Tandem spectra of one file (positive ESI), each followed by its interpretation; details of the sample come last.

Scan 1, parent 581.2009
++++ [70-100%] at m/z 581.201 [precursor].
+++ [30-70%] at m/z 563.192 [C31H31O10+ (loss of H2O)].
++ [10-30%] at m/z 433.128 [C25H21O7+]	451.138 [C25H23O8+]	469.149 [C25H25O9+]	521.180 [C29H29O9+ (loss of C2H4O2)]	535.196 [C30H31O9+ (loss of CH2O2)].
+ [0-10%] at m/z 111.044 [C6H7O2+]	319.095 [C20H15O4+]	347.091 [C21H15O5+]	365.105	371.090 [C23H15O5+]	373.104	375.086 [C22H15O6+]	387.123 [C24H19O5+]	389.101 [C23H17O6+]	389.138 [C24H21O5+]	391.115	395.110	405.135 [C24H21O6+]	407.107	415.119 [C25H19O6+]	417.134 [C25H21O6+]	423.138	435.143 [C25H23O7+]	453.153 [C25H25O8+]	539.193	545.181 [C31H29O9+ (loss of 2 H2O)].
ID: The ion is C31H33O11+. This ion alone may not settle the call. RT = 5.6 min

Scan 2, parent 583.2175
++++ [70-100%] at m/z 583.216 [precursor].
+++ [30-70%] at m/z 451.139 [C25H23O8+]	469.149 [C25H25O9+]	565.207 [C31H33O10+ (loss of H2O)].
++ [10-30%] at m/z 435.145 [C25H23O7+]	547.194 [C31H31O9+ (loss of 2 H2O)].
+ [0-10%] at m/z 115.076 [C6H11O2+]	339.090	349.108 [C21H17O5+]	365.105	373.108 [C23H17O5+]	423.146	523.197 [C29H31O9+ (loss of C2H4O2)]	537.211 [C30H33O9+ (loss of CH2O2)].
ID: Likely formula C31H34O11 ([M+H]+, ion C31H35O11+). RT = 5.2 min

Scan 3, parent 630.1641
++++ [70-100%] at m/z 630.165 [precursor].
++ [10-30%] at m/z 130.050 [C5H8NO3+]	483.114 [C21H23O13+]	501.120 [C19H26NaO14+]	508.107	526.117	594.142	612.153 [C24H31NNaO16+ (loss of H2O)].
+ [0-10%] at m/z 421.075 [C17H18NaO11+]	480.111 [C19H23NNaO12+]	525.125 [C23H25O14+]	566.149 [C23H29NNaO14+ (loss of CH2O2 + H2O)]	584.156 [C23H31NNaO15+ (loss of CH2O2)].
ID: Formula C24H33NO17 ([M+Na]+), rings plus double bonds: 9. No structure assigned. RT = 5.3 min

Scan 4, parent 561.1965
++++ [70-100%] at m/z 525.175 [C28H29O10+ (loss of 2 H2O)].
+++ [30-70%] at m/z 451.139 [C25H23O8+].
++ [10-30%] at m/z 117.054 [C5H9O3+]	347.090	409.128 [C23H21O7+]	421.128	423.144 [C24H23O7+]	427.138 [C23H23O8+]	469.151 [C25H25O9+ (loss of C3H8O3)].
+ [0-10%] at m/z 319.099	343.098	433.127 [C25H21O7+]	439.141	463.138 [C26H23O8+ (loss of C2H10O4)]	507.164 [C28H27O9+ (loss of 3 H2O)]	543.186 [C28H31O11+ (loss of H2O)].
ID: Likely formula C28H32O12 ([M+H]+, ion C28H33O12+). RT = 5.5 min

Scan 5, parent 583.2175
++++ [70-100%] at m/z 583.218 [precursor].
+++ [30-70%] at m/z 451.138 [C25H23O8+]	469.150 [C25H25O9+].
++ [10-30%] at m/z 565.206 [C31H33O10+ (loss of H2O)].
+ [0-10%] at m/z 115.075 [C6H11O2+]	339.086 [C19H15O6+]	365.102 [C21H17O6+]	389.103 [C23H17O6+]	405.137	409.132	423.144 [C24H23O7+]	427.139 [C23H23O8+]	433.129 [C25H21O7+]	523.194 [C29H31O9+ (loss of C2H4O2)]	537.211 [C30H33O9+ (loss of CH2O2)]	541.207 [C29H33O10+ (loss of C2H2O)].
ID: Likely formula C31H34O11 ([M+H]+, ion C31H35O11+). RT = 5.1 min

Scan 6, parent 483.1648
++++ [70-100%] at m/z 483.164 [precursor].
+++ [30-70%] at m/z 335.092 [C20H15O5+]	465.155 [C26H25O8+ (loss of H2O)].
+ [0-10%] at m/z 198.147	385.108 [C24H17O5+ (loss of C2H10O4)]	403.119 [C24H19O6+ (loss of C2H8O3)]	441.153 [C24H25O8+ (loss of C2H2O)]	447.145 [C26H23O7+ (loss of 2 H2O)].
ID: Ion formula probably C26H27O9+. RT = 5.3 min

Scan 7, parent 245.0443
++++ [70-100%] at m/z 177.055	203.034 [C11H7O4+ (loss of C2H2O)].
+++ [30-70%] at m/z 147.044 [C9H7O2+ (loss of C4H2O3)]	245.045 [precursor].
++ [10-30%] at m/z 107.050	121.029 [C7H5O2+].
+ [0-10%] at m/z 131.049 [C9H7O+]	149.060	159.044 [C10H7O2+ (loss of C3H2O3)]	175.038 [C10H7O3+ (loss of C3H2O2)]	199.039 [C12H7O3+ (loss of CH2O2)].
ID: Likely formula C13H8O5 ([M+H]+, ion C13H9O5+). RT = 5.0 min

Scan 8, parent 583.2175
++++ [70-100%] at m/z 583.218 [precursor].
+++ [30-70%] at m/z 451.138 [C25H23O8+]	469.149 [C25H25O9+].
++ [10-30%] at m/z 565.207 [C31H33O10+ (loss of H2O)].
+ [0-10%] at m/z 115.075 [C6H11O2+]	339.087 [C19H15O6+]	347.086	365.101 [C21H17O6+]	389.100 [C23H17O6+]	405.132 [C24H21O6+]	415.117	423.143 [C24H23O7+]	433.130	453.157	523.196 [C29H31O9+ (loss of C2H4O2)]	537.215	541.208 [C29H33O10+ (loss of C2H2O)]	547.198.
ID: Likely formula C31H34O11 ([M+H]+, ion C31H35O11+). RT = 5.1 min

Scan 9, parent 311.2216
++++ [70-100%] at m/z 161.132 [C12H17+].
+++ [30-70%] at m/z 107.086 [C8H11+]	121.100 [C9H13+]	159.117 [C12H15+]	201.164 [C15H21+].
++ [10-30%] at m/z 105.070 [C8H9+]	109.101 [C8H13+]	119.086 [C9H11+]	123.116 [C9H15+]	133.101 [C10H13+]	135.117 [C10H15+]	139.111 [C9H15O+]	145.101 [C11H13+]	175.148 [C13H19+]	177.164 [C13H21+]	179.143 [C12H19O+]	219.174 [C15H23O+ (loss of C3H8O3)]	237.057	311.220 [precursor].
+ [0-10%] at m/z 109.063	111.080 [C7H11O+]	125.095 [C8H13O+]	129.054 [C6H9O3+]	147.117 [C11H15+]	163.110	173.131	191.178	203.180 [C15H23+].
ID: The ion is C18H31O4+. RT = 5.6 min

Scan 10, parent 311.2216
++++ [70-100%] at m/z 161.132 [C12H17+].
+++ [30-70%] at m/z 107.086 [C8H11+]	119.086 [C9H11+]	121.101 [C9H13+]	159.117 [C12H15+]	175.148 [C13H19+]	177.164 [C13H21+]	201.163 [C15H21+].
++ [10-30%] at m/z 105.070 [C8H9+]	109.101 [C8H13+]	111.080 [C7H11O+]	123.117 [C9H15+]	125.096 [C8H13O+]	133.102 [C10H13+]	135.117 [C10H15+]	139.112 [C9H15O+]	145.101 [C11H13+]	149.132 [C11H17+]	163.112 [C11H15O+]	173.132	219.175 [C15H23O+ (loss of C3H8O3)].
+ [0-10%] at m/z 103.039 [C4H7O3+]	109.064 [C7H9O+]	129.055 [C6H9O3+]	177.127 [C12H17O+]	179.143 [C12H19O+]	203.178	311.223 [precursor].
ID: The ion is C18H31O4+. RT = 5.6 min

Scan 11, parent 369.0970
++++ [70-100%] at m/z 239.070 [C15H11O3+].
+++ [30-70%] at m/z 267.065 [C16H11O4+]	309.077 [C18H13O5+ (loss of C2H4O2)].
++ [10-30%] at m/z 177.054 [C10H9O3+]	243.066 [C14H11O4+]	263.069	281.081 [C17H13O4+ (loss of C3H4O3)]	327.087 [C18H15O6+ (loss of C2H2O)].
+ [0-10%] at m/z 241.086 [C15H13O3+]	291.065 [C18H11O4+ (loss of C2H6O3)].
ID: Likely formula C20H16O7 ([M+H]+, ion C20H17O7+). RT = 5.1 min.
Ranked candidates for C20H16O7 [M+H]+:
  CC(=O)c1c(O)cc(O)cc1-c1c(O)cccc1Cc1cc(O)cc(=O)o1, p=0.48
  CC(=O)OC1=CC2=C3c4ccc(OC(C)=O)cc4OCC3(O)CC2=CC1=O, p=0.03
  CC(=O)c1c(O)cc(O)cc1-c1c(O)cccc1Cc1ccc(O)c(=O)o1, p=0.03
  something else, p=0.46

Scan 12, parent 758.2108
++++ [70-100%] at m/z 740.201 [C38H27FN9O7+ (loss of H2O)].
++ [10-30%] at m/z 611.159	722.185 [C38H26N8O8+•].
+ [0-10%] at m/z 130.049 [C5H8NO3+]	526.118	594.141	612.151	680.184	704.181 [C38H23FN9O5+ (loss of 3 H2O)]	758.208 [precursor].
ID: Best formula C38H28FN9O8 as [M+H]+; not identified further. RT = 5.5 min

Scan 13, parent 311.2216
++++ [70-100%] at m/z 161.132 [C12H17+].
+++ [30-70%] at m/z 119.085 [C9H11+]	121.102 [C9H13+]	159.117 [C12H15+]	177.163 [C13H21+]	201.164 [C15H21+].
++ [10-30%] at m/z 105.070 [C8H9+]	107.086 [C8H11+]	109.101 [C8H13+]	123.117 [C9H15+]	133.101 [C10H13+]	135.117 [C10H15+]	145.101 [C11H13+]	149.132 [C11H17+]	163.110	175.148 [C13H19+]	219.175 [C15H23O+ (loss of C3H8O3)].
+ [0-10%] at m/z 103.039 [C4H7O3+]	111.081 [C7H11O+]	113.096 [C7H13O+]	125.095 [C8H13O+]	129.053	139.112 [C9H15O+]	147.117 [C11H15+]	173.133	177.127 [C12H17O+]	179.142 [C12H19O+]	311.222 [precursor].
ID: The ion is C18H31O4+. RT = 5.6 min

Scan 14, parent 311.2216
++++ [70-100%] at m/z 161.132 [C12H17+].
+++ [30-70%] at m/z 107.085 [C8H11+]	119.085 [C9H11+]	121.101 [C9H13+]	159.116 [C12H15+]	177.163 [C13H21+]	201.163 [C15H21+].
++ [10-30%] at m/z 105.070 [C8H9+]	109.101 [C8H13+]	111.080 [C7H11O+]	123.117 [C9H15+]	133.101 [C10H13+]	135.117 [C10H15+]	145.101 [C11H13+]	163.112 [C11H15O+]	175.148 [C13H19+]	219.173 [C15H23O+ (loss of C3H8O3)]	311.218.
+ [0-10%] at m/z 113.096 [C7H13O+]	129.055 [C6H9O3+]	137.134	139.112 [C9H15O+]	147.116 [C11H15+]	149.133 [C11H17+]	177.127 [C12H17O+]	179.143 [C12H19O+]	191.182	203.180 [C15H23+].
ID: The ion is C18H31O4+. RT = 5.6 min

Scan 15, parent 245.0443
++++ [70-100%] at m/z 177.054	203.034 [C11H7O4+ (loss of C2H2O)].
+++ [30-70%] at m/z 245.044 [precursor].
++ [10-30%] at m/z 147.044 [C9H7O2+ (loss of C4H2O3)]	149.059.
+ [0-10%] at m/z 107.050	131.049 [C9H7O+]	159.044 [C10H7O2+ (loss of C3H2O3)]	171.045	175.039 [C10H7O3+ (loss of C3H2O2)]	199.040 [C12H7O3+ (loss of CH2O2)].
ID: Likely formula C13H8O5 ([M+H]+, ion C13H9O5+). RT = 5.1 min

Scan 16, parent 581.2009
++++ [70-100%] at m/z 581.201 [precursor].
+++ [30-70%] at m/z 535.198 [C30H31O9+ (loss of CH2O2)]	563.191 [C31H31O10+ (loss of H2O)].
++ [10-30%] at m/z 415.117 [C25H19O6+]	433.128 [C25H21O7+]	451.139 [C25H23O8+]	469.148 [C25H25O9+].
+ [0-10%] at m/z 111.045	319.098	347.091 [C21H15O5+]	349.105	365.102 [C21H17O6+]	371.128 [C24H19O4+]	373.107 [C23H17O5+]	377.101 [C22H17O6+]	387.120	389.103 [C23H17O6+]	389.138 [C24H21O5+]	391.115	405.134 [C24H21O6+]	407.112 [C23H19O7+]	417.133 [C25H21O6+]	423.143 [C24H23O7+]	435.146	470.159	521.178 [C29H29O9+ (loss of C2H4O2)]	539.190 [C29H31O10+ (loss of C2H2O)]	545.183.
ID: The ion is C31H33O11+. This ion alone may not settle the call. RT = 5.6 min

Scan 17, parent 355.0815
++++ [70-100%] at m/z 337.071 [C19H13O6+ (loss of H2O)].
+++ [30-70%] at m/z 313.071 [C17H13O6+ (loss of C2H2O)].
++ [10-30%] at m/z 309.076 [C18H13O5+ (loss of CH2O2)]	355.081 [precursor].
+ [0-10%] at m/z 295.060 [C17H11O5+ (loss of C2H4O2)].
ID: The ion is C19H15O7+. RT = 5.4 min

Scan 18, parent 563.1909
++++ [70-100%] at m/z 563.191 [precursor].
+++ [30-70%] at m/z 535.196 [C30H31O9+ (loss of CO)].
++ [10-30%] at m/z 387.123 [C24H19O5+]	415.115	433.130 [C25H21O7+].
+ [0-10%] at m/z 111.043 [C6H7O2+]	293.080 [C18H13O4+]	343.094	347.091 [C21H15O5+]	349.074	349.105	361.104	371.093	389.099	399.114	405.134 [C24H21O6+]	417.134 [C25H21O6+]	423.145 [C24H23O7+]	435.148	451.136	452.150	545.181 [C31H29O9+ (loss of H2O)].
ID: The ion is C31H31O10+. RT = 5.6 min.
Ranked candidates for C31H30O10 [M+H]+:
  Moromycin B, CC1OC2OC3C(C)OC(c4ccc5c(c4O)C(=O)c4ccc6c(c4C5=O)C(=O)CC(C)(O)C6)CC3OC2CC1=O, p=0.16
  Grincamycin L, CC1OC(OC2CCC(c3ccc4c(c3O)C(=O)c3cc5c(c(O)c3C4=O)CC(C)(O)CC5=O)OC2C)C=CC1=O, p=0.11
  something else, p=0.73

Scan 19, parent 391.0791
++++ [70-100%] at m/z 391.079 [precursor].
++ [10-30%] at m/z 241.048 [C14H9O4+]	267.027 [C13H8NaO5+]	349.067 [C18H14NaO6+ (loss of C2H2O)].
+ [0-10%] at m/z 173.020 [C8H6NaO3+]	265.047	373.068 [C20H14NaO6+ (loss of H2O)].
ID: Neutral formula C20H16O7 ([M+Na]+); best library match 2-({2-[(2,4-dihydroxy-6-methylphenyl)carbonyl]-3-hydroxyphenyl}methyl)-6-hydroxy-4H-pyran-4-one, SMILES Cc1cc(O)cc(O)c1C(=O)c1c(O)cccc1Cc1cc(O)cc(=O)o1. RT = 5.0 min

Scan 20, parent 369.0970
++++ [70-100%] at m/z 239.071 [C15H11O3+].
+++ [30-70%] at m/z 267.065 [C16H11O4+]	309.076 [C18H13O5+ (loss of C2H4O2)].
++ [10-30%] at m/z 177.054 [C10H9O3+]	243.065 [C14H11O4+]	263.071 [C17H11O3+]	291.067	327.087 [C18H15O6+ (loss of C2H2O)].
+ [0-10%] at m/z 241.086 [C15H13O3+]	281.081 [C17H13O4+ (loss of C3H4O3)]	285.076 [C16H13O5+ (loss of C4H4O2)].
ID: The ion is C20H17O7+. RT = 5.1 min

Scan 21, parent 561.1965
++++ [70-100%] at m/z 525.175 [C28H29O10+ (loss of 2 H2O)].
+++ [30-70%] at m/z 451.138 [C25H23O8+].
++ [10-30%] at m/z 117.055 [C5H9O3+]	409.128 [C23H21O7+]	421.127	423.144 [C24H23O7+]	427.138 [C23H23O8+].
+ [0-10%] at m/z 347.091	387.124	433.128 [C25H21O7+]	439.137 [C24H23O8+]	463.136 [C26H23O8+ (loss of C2H10O4)]	469.149 [C25H25O9+ (loss of C3H8O3)]	507.165 [C28H27O9+ (loss of 3 H2O)]	543.184 [C28H31O11+ (loss of H2O)].
ID: Likely formula C28H32O12 ([M+H]+, ion C28H33O12+). RT = 5.4 min

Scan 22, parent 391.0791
++++ [70-100%] at m/z 391.079 [precursor].
++ [10-30%] at m/z 241.048 [C12H10NaO4+]	267.027	349.068 [C18H14NaO6+ (loss of C2H2O)].
+ [0-10%] at m/z 173.019	265.044	307.056	355.060	373.066.
ID: Neutral formula C20H16O7 ([M+Na]+); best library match 2-({2-[(2,4-dihydroxy-6-methylphenyl)carbonyl]-3-hydroxyphenyl}methyl)-6-hydroxy-4H-pyran-4-one, SMILES Cc1cc(O)cc(O)c1C(=O)c1c(O)cccc1Cc1cc(O)cc(=O)o1. Compound class: Benzenoids > Benzene and substituted derivatives. RT = 5.0 min

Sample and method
Source: Streptomyces sp. MBT84
Acquired on: Shimadzu 9030 QTOF mass spectrometer
Preparation in this study: Agar extracted with ethyl acetate, dissolved in MeOH; Shimadzu Nexera UPLC with HSS C18 column, 0.1% formic acid water/acetonitrile gradient, Shimadzu 9030 QTOF, ESI positive, data-dependent MS/MS.
Material: agar culture extract
Medium: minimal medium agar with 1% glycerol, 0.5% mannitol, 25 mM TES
Treatment: catechol
Dose: 100 µM
Time: 5 days
Data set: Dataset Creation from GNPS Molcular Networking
